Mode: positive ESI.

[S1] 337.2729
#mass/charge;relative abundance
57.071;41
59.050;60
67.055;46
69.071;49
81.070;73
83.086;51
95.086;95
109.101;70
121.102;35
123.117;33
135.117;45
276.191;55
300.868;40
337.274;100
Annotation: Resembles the [M+H-H2O]+ spectrum of MG 18:1 (m/z 339.2894); the precursor differs by -H2. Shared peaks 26, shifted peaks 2. Ion formula C21H37O3+. The formula is firmer than the structure. Retention time: 25.9 min.
Peak assignments: 57.071 C4H9+; 67.055 C5H7+; 69.071 C5H9+; 81.070 C6H9+; 83.086 C6H11+; 95.086 C7H11+; 109.101 C8H13+; 121.102 C9H13+; 123.117 C9H15+; 135.117 C10H15+; 337.274 C21H37O3+ (precursor)

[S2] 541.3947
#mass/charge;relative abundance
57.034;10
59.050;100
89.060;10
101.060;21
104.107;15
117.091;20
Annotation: PPG (9), CC(O)COC(C)COC(C)COC(C)COC(C)COC(C)COC(C)COC(C)COC(C)CO or a close isomer (C27H56O10, [M+H]+). Estimated probability 0.90. Retention time: 25.9 min.
Peak assignments: 57.034 C3H5O+; 59.050 C3H7O+; 89.060 C4H9O2+; 101.060 C5H9O2+; 117.091 C6H13O2+
Candidates for C27H56O10 [M+H]+, with the chance of each: PPG (9), CC(O)COC(C)COC(C)COC(C)COC(C)COC(C)COC(C)COC(C)COC(C)CO (0.46); other (0.54)

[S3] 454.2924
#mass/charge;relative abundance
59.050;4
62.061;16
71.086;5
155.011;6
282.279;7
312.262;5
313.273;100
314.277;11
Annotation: Lipid: LPE 16:0 (C21H44NO7P, [M+H]+). Retention time: 26.0 min.
Peak assignments: 59.050 C3H7O+; 62.061 C2H8NO+; 71.086 C5H11+; 155.011 C3H8O5P+; 282.279 C18H36NO+

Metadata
Source: Bathymodiolus puteoserpentis
Instrument: Q Exactive
Preparation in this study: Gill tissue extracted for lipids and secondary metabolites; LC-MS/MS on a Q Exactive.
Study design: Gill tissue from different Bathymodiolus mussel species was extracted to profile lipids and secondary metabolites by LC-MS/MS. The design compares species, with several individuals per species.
Material: gill tissue
Dataset: Bathymodiolus comp
MassIVE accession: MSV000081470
